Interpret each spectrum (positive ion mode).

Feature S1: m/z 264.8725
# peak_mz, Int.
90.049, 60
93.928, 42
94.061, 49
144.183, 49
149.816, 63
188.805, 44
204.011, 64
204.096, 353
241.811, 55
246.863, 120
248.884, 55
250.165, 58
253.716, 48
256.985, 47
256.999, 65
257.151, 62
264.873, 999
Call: Unassigned. tR 38.6 min.

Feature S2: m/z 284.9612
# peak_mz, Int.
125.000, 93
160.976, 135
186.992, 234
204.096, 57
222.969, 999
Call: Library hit: Tris(2-chloroethyl) phosphate; C6H12Cl3O4P; [M+H]+; O=P(OCCCl)(OCCCl)OCCCl. tR 38.2 min.

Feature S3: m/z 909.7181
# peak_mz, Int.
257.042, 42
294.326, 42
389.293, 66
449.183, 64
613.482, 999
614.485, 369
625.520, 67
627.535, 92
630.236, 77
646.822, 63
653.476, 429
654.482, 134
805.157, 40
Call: No annotation. tR 37.3 min.

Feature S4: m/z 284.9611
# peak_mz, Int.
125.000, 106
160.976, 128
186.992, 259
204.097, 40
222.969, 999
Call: Level 2: Tris(2-chloroethyl) phosphate | C6H12Cl3O4P | [M+H]+ | O(CCCl)P(=O)(OCCCl)OCCCl. tR 38.8 min.

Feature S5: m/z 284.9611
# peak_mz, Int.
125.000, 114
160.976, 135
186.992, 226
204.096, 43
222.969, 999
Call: [M+H]+ of Tris(2-chloroethyl) phosphate (C6H12Cl3O4P); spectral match. O=P(OCCCl)(OCCCl)OCCCl Regioisomers cannot be ruled out by MS2. tR 38.7 min.

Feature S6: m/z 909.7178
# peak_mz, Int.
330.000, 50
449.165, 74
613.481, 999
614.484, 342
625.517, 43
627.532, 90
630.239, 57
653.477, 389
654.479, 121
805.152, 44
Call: Unknown. tR 37.0 min.

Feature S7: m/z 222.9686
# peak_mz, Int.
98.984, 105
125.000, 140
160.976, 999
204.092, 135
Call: Composition C4H10Cl2O4P+; not identified further. Possibly formed in the source. tR 38.2 min.

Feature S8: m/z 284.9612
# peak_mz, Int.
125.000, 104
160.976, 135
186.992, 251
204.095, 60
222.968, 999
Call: Level 2: Tris(2-chloroethyl) phosphate | C6H12Cl3O4P | [M+H]+ | O=P(OCCCl)(OCCCl)OCCCl. tR 38.1 min.

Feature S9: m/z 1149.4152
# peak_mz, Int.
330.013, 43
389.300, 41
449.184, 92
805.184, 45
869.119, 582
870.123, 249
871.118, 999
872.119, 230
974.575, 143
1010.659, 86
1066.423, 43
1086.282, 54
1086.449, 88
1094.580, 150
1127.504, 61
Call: Unassigned. tR 37.6 min.

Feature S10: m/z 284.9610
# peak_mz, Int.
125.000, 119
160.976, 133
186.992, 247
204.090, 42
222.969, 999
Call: Neutral formula C6H12Cl3O4P ([M+H]+); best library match Tris(2-chloroethyl) phosphate, SMILES O=P(OCCCl)(OCCCl)OCCCl. tR 38.9 min.

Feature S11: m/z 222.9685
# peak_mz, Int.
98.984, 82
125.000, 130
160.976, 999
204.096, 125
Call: Composition C4H10Cl2O4P+; not identified further. Possibly formed in the source. tR 38.5 min.

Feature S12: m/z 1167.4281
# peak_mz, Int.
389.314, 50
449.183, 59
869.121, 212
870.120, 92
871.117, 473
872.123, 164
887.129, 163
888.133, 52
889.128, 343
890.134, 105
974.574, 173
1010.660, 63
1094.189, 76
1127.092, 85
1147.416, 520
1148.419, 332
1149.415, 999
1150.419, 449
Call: No annotation. tR 37.6 min.

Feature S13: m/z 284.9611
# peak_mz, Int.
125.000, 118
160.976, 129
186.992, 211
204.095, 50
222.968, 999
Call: Level 2: Tris(2-chloroethyl) phosphate | C6H12Cl3O4P | [M+H]+ | O=P(OCCCl)(OCCCl)OCCCl Regioisomers cannot be ruled out by MS2. tR 38.4 min.

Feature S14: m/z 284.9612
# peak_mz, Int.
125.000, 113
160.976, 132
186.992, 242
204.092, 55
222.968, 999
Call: [M+H]+, C6H12Cl3O4P, O=P(OCCCl)(OCCCl)OCCCl, Tris(2-chloroethyl) phosphate [level 2] A positional isomer or stereoisomer could give the same spectrum. tR 38.4 min.

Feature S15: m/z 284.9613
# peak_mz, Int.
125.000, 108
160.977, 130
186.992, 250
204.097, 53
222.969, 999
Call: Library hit: Tris(2-chloroethyl) phosphate; C6H12Cl3O4P; [M+H]+; O=P(OCCCl)(OCCCl)OCCCl. tR 38.3 min.

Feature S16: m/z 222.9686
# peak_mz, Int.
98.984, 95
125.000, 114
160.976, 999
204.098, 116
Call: Composition C4H10Cl2O4P+; not identified further. Possibly formed in the source. tR 38.7 min.

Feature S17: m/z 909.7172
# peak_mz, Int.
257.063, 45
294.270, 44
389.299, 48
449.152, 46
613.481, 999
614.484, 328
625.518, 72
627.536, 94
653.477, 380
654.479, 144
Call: No annotation. tR 37.1 min.

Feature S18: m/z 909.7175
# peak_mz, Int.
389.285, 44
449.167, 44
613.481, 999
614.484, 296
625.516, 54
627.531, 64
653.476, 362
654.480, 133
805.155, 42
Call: No annotation. tR 37.2 min.

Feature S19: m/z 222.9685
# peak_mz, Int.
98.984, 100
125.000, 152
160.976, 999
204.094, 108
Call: Composition C4H10Cl2O4P+; not identified further. Possibly formed in the source. tR 38.8 min.

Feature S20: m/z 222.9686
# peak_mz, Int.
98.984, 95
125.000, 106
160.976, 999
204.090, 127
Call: Composition C4H10Cl2O4P+; not identified further. Possibly formed in the source. tR 38.3 min.

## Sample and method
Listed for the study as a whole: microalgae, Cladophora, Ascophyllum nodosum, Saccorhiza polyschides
MS platform: LTQ Orbitrap
Run details: extract: ethyl acetate; material: microalgal culture extract; strain: CCAP 1010-11
Data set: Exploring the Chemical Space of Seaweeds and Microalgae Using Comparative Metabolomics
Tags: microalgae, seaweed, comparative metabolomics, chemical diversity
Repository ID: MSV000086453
